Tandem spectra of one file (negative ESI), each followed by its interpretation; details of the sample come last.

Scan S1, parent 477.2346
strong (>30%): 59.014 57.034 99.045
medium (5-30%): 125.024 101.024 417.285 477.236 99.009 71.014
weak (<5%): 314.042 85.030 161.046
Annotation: Ion C22H37O11-, likely [M-H]- of C22H38O11; structure open. Class: Saccharolipids. (p = 0.98). Collision energy 27.5.
Assigned peaks: 57.034 C3H5O- | 59.014 C2H3O2- | 71.014 C3H3O2- | 99.009 C4H3O3- | 99.045 C5H7O2- | 101.024 C4H5O3- | 125.024 C6H5O3- | 477.236 C22H37O11- (precursor)

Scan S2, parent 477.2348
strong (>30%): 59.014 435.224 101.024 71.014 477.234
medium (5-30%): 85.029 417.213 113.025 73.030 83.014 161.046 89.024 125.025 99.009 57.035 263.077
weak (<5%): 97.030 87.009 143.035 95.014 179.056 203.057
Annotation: The ion is C22H37O11-. Class: Prenol lipids. (p = 1.00). Collision energy 27.5.
Assigned peaks: 57.035 C3H5O- | 59.014 C2H3O2- | 71.014 C3H3O2- | 73.030 C3H5O2- | 83.014 C4H3O2- | 85.029 C4H5O2- | 87.009 C3H3O3- | 89.024 C3H5O3- | 97.030 C5H5O2- | 99.009 C4H3O3- | 101.024 C4H5O3- | 113.025 C5H5O3- | 125.025 C6H5O3- | 161.046 C6H9O5- | 263.077 C10H15O8- | 417.213 C20H33O9- (C2H4O2 lost) | 435.224 C20H35O10- (C2H2O lost) | 477.234 C22H37O11- (precursor)

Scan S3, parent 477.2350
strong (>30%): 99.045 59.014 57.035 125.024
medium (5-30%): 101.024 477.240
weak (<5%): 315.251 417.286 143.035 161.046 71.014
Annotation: Ion C22H37O11-, likely [M-H]- of C22H38O11; structure open. Class: Saccharolipids. (p = 0.98). Collision energy 27.5.
Assigned peaks: 57.035 C3H5O- | 59.014 C2H3O2- | 99.045 C5H7O2- | 101.024 C4H5O3- | 125.024 C6H5O3- | 477.240 C22H37O11- (precursor)

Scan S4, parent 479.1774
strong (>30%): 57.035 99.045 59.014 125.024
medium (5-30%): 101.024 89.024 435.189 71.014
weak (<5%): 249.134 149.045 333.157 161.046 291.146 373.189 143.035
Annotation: Ion C20H31O13-, likely [M-H]- of C20H32O13; structure open. (p = 0.97). Collision energy 27.5.
Assigned peaks: 57.035 C3H5O- | 59.014 C2H3O2- | 71.014 C3H3O2- | 89.024 C3H5O3- | 99.045 C5H7O2- | 101.024 C4H5O3- | 125.024 C6H5O3- | 435.189 C19H31O11- (CO2 lost)

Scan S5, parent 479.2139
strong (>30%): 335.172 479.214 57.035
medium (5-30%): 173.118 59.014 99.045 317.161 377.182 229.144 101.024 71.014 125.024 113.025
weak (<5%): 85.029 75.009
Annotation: Tentative composition C21H35O12-. (p = 0.73). Collision energy 27.5.
Assigned peaks: 57.035 C3H5O- | 59.014 C2H3O2- | 71.014 C3H3O2- | 85.029 C4H5O2- | 99.045 C5H7O2- | 101.024 C4H5O3- | 113.025 C5H5O3- | 125.024 C6H5O3- | 173.118 C9H17O3- | 229.144 C12H21O4- | 317.161 C15H25O7- | 335.172 C15H27O8- | 377.182 C17H29O9- | 479.214 C21H35O12- (precursor)

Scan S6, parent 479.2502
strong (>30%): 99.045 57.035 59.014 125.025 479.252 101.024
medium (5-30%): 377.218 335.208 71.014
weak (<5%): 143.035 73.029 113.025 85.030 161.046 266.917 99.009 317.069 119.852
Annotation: The ion is C22H39O11-. (p = 0.98). Collision energy 27.5.
Assigned peaks: 57.035 C3H5O- | 59.014 C2H3O2- | 71.014 C3H3O2- | 99.045 C5H7O2- | 101.024 C4H5O3- | 125.025 C6H5O3- | 143.035 C6H7O4- | 335.208 C16H31O7- | 377.218 C18H33O8- | 479.252 C22H39O11- (precursor)

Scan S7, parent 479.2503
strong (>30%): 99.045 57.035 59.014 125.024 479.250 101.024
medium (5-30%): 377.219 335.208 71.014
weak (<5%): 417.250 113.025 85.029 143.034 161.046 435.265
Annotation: The ion is C22H39O11-. (p = 0.98). Collision energy 27.5.
Assigned peaks: 57.035 C3H5O- | 59.014 C2H3O2- | 71.014 C3H3O2- | 99.045 C5H7O2- | 101.024 C4H5O3- | 125.024 C6H5O3- | 335.208 C16H31O7- | 377.219 C18H33O8- | 479.250 C22H39O11- (precursor)

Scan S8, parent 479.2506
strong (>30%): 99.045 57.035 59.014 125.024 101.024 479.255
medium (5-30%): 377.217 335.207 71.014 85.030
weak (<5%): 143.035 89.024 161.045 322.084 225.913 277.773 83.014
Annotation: The ion is C22H39O11-. (p = 0.98). Collision energy 27.5.
Assigned peaks: 57.035 C3H5O- | 59.014 C2H3O2- | 71.014 C3H3O2- | 85.030 C4H5O2- | 99.045 C5H7O2- | 101.024 C4H5O3- | 125.024 C6H5O3- | 143.035 C6H7O4- | 335.207 C16H31O7- | 479.255 C22H39O11- (precursor)

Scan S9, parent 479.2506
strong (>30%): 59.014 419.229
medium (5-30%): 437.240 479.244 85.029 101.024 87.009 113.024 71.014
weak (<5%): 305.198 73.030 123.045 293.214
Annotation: The ion is C22H39O11-. (p = 0.97). Collision energy 27.5.
Assigned peaks: 59.014 C2H3O2- | 71.014 C3H3O2- | 85.029 C4H5O2- | 87.009 C3H3O3- | 101.024 C4H5O3- | 113.024 C5H5O3- | 305.198 C15H29O6- | 419.229 C20H35O9- (C2H4O2 lost) | 437.240 C20H37O10- (C2H2O lost)

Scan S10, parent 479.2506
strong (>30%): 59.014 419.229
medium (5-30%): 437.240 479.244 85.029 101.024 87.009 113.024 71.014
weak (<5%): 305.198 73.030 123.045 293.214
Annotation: The ion is C22H39O11-. (p = 0.97). Collision energy 27.5.
Assigned peaks: 59.014 C2H3O2- | 71.014 C3H3O2- | 85.029 C4H5O2- | 87.009 C3H3O3- | 101.024 C4H5O3- | 113.024 C5H5O3- | 305.198 C15H29O6- | 419.229 C20H35O9- (C2H4O2 lost) | 437.240 C20H37O10- (C2H2O lost)

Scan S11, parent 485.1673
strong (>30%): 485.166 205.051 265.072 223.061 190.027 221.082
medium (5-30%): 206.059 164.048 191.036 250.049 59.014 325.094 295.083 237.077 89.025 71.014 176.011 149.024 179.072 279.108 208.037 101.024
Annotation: Ion C22H29O12-, likely [M-H]- of C22H30O12; structure open. (p = 1.00). Collision energy 27.5.
Assigned peaks: 59.014 C2H3O2- | 71.014 C3H3O2- | 89.025 C3H5O3- | 101.024 C4H5O3- | 149.024 C8H5O3- | 164.048 C9H8O3-• | 179.072 C10H11O3- | 190.027 C10H6O4-• | 191.036 C10H7O4- | 205.051 C11H9O4- | 206.059 C11H10O4-• | 221.082 C12H13O4- | 223.061 C11H11O5- | 237.077 C12H13O5- | 250.049 C12H10O6-• | 265.072 C13H13O6- | 279.108 C11H19O8- | 295.083 C14H15O7- | 325.094 C15H17O8- | 485.166 C22H29O12- (precursor)

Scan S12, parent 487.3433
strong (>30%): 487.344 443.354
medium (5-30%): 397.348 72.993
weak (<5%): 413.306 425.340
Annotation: The ion is C30H47O5-. (p = 1.00). Collision energy 27.5.
Assigned peaks: 72.993 C2HO3- | 397.348 C28H45O- (C2H2O4 lost) | 413.306 C27H41O3- (C3H6O2 lost) | 443.354 C29H47O3- (CO2 lost) | 487.344 C30H47O5- (precursor)

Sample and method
Source given for the study: Astragalus membranaceus
Instrument: Q Exactive
Dataset: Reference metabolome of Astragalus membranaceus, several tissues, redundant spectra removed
